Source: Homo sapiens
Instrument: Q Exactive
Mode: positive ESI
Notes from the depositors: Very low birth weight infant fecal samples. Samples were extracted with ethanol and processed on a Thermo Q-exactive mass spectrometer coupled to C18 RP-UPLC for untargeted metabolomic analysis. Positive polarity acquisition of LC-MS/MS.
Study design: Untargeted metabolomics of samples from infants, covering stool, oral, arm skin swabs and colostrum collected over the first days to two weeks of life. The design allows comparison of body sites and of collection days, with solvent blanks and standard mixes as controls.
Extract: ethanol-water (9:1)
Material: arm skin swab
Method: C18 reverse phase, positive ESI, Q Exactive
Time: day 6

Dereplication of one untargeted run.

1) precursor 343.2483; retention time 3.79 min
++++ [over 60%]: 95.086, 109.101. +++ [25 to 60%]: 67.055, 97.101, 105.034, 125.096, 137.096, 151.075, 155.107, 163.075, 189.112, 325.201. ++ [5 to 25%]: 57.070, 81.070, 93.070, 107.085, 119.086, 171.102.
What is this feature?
Ion formula C19H35O5+; adduct and structure open. (p = 1.00).
Annotated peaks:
  57.070 C4H9+
  67.055 C5H7+
  81.070 C6H9+
  93.070 C7H9+
  95.086 C7H11+
  97.101 C7H13+
  105.034 C7H5O+
  107.085 C8H11+
  109.101 C8H13+
  119.086 C9H11+
  125.096 C8H13O+
  137.096 C9H13O+
  151.075 C9H11O2+
  155.107 C9H15O2+
  163.075 C10H11O2+
  171.102 C9H15O3+
  189.112 C9H17O4+

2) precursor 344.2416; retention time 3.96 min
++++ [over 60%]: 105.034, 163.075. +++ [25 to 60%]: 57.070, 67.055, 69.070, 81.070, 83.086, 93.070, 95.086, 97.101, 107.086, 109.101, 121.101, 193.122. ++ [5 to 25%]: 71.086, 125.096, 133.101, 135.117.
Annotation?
Ion formula C18H34NO5+; adduct and structure open. Another ion of the same compound would help confirm this. (p = 0.95).
Annotated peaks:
  57.070 C4H9+
  67.055 C5H7+
  69.070 C5H9+
  71.086 C5H11+
  81.070 C6H9+
  83.086 C6H11+
  93.070 C7H9+
  95.086 C7H11+
  97.101 C7H13+
  105.034 C7H5O+
  107.086 C8H11+
  109.101 C8H13+
  121.101 C9H13+
  125.096 C8H13O+
  133.101 C10H13+
  135.117 C10H15+
  163.075 C10H11O2+

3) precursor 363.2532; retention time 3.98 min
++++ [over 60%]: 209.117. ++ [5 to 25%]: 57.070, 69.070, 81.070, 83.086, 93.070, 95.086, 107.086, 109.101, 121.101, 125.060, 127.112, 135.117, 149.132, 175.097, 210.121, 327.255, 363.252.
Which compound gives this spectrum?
Ion formula C22H35O4+; adduct and structure open. (p = 1.00).
Annotated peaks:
  57.070 C4H9+
  69.070 C5H9+
  81.070 C6H9+
  83.086 C6H11+
  93.070 C7H9+
  95.086 C7H11+
  107.086 C8H11+
  109.101 C8H13+
  121.101 C9H13+
  125.060 C7H9O2+
  127.112 C8H15O+
  135.117 C10H15+
  149.132 C11H17+
  175.097 C8H15O4+
  209.117 C12H17O3+
  363.252 C22H35O4+ precursor

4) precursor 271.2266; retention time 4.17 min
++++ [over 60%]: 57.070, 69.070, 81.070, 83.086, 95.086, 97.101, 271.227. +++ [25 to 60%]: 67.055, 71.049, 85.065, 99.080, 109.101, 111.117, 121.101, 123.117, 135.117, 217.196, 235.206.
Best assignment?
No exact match. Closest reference: FA 16:1 ([M+H]+ 255.2319), shifted by +15.9949 (+O). 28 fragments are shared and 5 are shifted. Ion C16H31O3+, neutral C16H30O3. Reads as an extra oxygen (hydroxylated or oxidized form). Treat the relationship as a lead only.
Annotated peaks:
  57.070 C4H9+
  67.055 C5H7+
  69.070 C5H9+
  71.049 C4H7O+
  81.070 C6H9+
  83.086 C6H11+
  85.065 C5H9O+
  95.086 C7H11+
  97.101 C7H13+
  99.080 C6H11O+
  109.101 C8H13+
  111.117 C8H15+
  121.101 C9H13+
  123.117 C9H15+
  135.117 C10H15+
  235.206 C16H27O+ loss of 2 H2O
  271.227 C16H31O3+ precursor

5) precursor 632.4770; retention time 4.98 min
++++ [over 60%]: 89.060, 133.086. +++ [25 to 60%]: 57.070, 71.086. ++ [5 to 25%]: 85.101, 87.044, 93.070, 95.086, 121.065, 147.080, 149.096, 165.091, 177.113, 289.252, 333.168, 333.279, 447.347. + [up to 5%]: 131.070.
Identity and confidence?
Ion C34H66NO9+, likely [M+NH4]+ of C34H62O9; structure open. (p = 0.98).
Annotated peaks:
  57.070 C4H9+
  71.086 C5H11+
  85.101 C6H13+
  87.044 C4H7O2+
  93.070 C7H9+
  95.086 C7H11+
  121.065 C8H9O+
  131.070 C6H11O3+
  147.080 C10H11O+
  149.096 C10H13O+
  165.091 C10H13O2+
  289.252 C20H33O+
  333.168 C19H25O5+
  333.279 C22H37O2+
